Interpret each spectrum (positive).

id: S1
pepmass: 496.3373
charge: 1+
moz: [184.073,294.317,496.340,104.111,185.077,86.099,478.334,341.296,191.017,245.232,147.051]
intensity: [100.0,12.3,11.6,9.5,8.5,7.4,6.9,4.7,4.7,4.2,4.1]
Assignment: The ion is C24H51NO7P+. Class: Glycerophospholipids. It comes off at 7.3 min.
Assigned peaks: 496.340: C24H51NO7P+ (precursor); 294.317: C20H40N+; 184.073: C5H15NO4P+

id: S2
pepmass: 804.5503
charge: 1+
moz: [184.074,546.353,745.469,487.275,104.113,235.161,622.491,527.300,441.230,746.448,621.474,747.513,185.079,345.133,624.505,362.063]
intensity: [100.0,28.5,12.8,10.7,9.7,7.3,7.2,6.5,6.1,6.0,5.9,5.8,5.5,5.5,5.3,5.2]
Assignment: Level 3: PC 38:7 | C46H78NO8P | [M+H]+. Sum composition; the individual chains are not resolved. It comes off at 7.3 min.
Assigned peaks: 546.353: C28H53NO7P+; 184.074: C5H15NO4P+

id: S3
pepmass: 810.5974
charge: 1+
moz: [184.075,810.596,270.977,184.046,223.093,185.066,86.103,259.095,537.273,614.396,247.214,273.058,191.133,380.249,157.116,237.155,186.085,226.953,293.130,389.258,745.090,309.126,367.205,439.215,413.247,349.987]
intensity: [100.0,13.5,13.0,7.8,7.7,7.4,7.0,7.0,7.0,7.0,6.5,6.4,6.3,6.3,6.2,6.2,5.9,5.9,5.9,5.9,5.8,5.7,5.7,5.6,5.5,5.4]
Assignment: Fragments are those of a phosphatidylcholine. Mass fits PC 38:4, C46H84NO8P, as [M+H]+. It comes off at 11.6 min.
Assigned peaks: 810.596: C46H85NO8P+ (precursor); 293.130: C16H22O3P+; 259.095: C8H20O7P+

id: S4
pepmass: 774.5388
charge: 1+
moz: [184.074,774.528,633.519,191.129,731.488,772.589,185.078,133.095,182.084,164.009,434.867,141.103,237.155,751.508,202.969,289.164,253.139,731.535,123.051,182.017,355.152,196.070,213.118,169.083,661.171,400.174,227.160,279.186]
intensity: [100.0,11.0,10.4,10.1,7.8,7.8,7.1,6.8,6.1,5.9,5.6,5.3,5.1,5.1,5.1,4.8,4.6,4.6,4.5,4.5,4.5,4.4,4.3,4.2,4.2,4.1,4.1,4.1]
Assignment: Best ion formula, uncertain: C45H77NO7P+. Class: Glycerophospholipids. It comes off at 9.9 min.
Assigned peaks: 731.535: C44H76O6P+; 191.129: C9H19O4+; 184.074: C5H15NO4P+

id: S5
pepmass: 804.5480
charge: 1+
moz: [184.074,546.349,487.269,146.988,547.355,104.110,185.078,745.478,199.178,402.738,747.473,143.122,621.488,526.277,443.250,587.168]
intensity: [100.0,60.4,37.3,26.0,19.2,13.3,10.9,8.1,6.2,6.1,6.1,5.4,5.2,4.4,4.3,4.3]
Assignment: C46H79NO8P+; most likely C46H78NO8P as [M+H]+. No structure assigned. Class: Glycerophospholipids. It comes off at 7.2 min.
Assigned peaks: 745.478: C43H70O8P+; 546.349: C32H51O5P+•; 184.074: C5H15NO4P+

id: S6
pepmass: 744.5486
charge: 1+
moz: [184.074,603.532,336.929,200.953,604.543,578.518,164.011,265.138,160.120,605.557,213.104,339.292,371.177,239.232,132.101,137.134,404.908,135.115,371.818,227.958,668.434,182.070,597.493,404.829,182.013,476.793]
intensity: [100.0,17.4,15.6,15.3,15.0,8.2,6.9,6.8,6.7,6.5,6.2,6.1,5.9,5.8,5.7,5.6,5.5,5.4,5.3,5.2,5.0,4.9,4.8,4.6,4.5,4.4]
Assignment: The ion is C41H79NO8P+. Class: Glycerophospholipids. It comes off at 13.2 min.
Assigned peaks: 604.543: C35H75NO4P+; 371.177: C22H28O3P+; 184.074: C5H15NO4P+; 164.011: C4H7NO4P+

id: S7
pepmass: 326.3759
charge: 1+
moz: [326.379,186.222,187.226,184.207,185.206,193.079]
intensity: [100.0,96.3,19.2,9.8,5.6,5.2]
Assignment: The ion is C22H48N+. Class: Organonitrogen compounds. It comes off at 8.1 min.
Assigned peaks: 326.379: C22H48N+ (precursor); 186.222: C12H28N+

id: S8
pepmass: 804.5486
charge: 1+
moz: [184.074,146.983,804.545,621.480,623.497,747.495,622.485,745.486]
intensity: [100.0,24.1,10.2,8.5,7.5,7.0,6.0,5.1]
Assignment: [M+H]+ of PC 38:7, C46H78NO8P. It comes off at 7.6 min.
Assigned peaks: 747.495: C43H72O8P+; 622.485: C40H64NO4+; 184.074: C5H15NO4P+; 146.983: C4H4O4P+

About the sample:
Organism: Mus musculus
Mass spectrometer: maXis 4G
Run details: extract: methanol-water (7:3); material: stomach; treatment: taurocholic acid gavage
Data set: Bile acids gavage experiment
Accession: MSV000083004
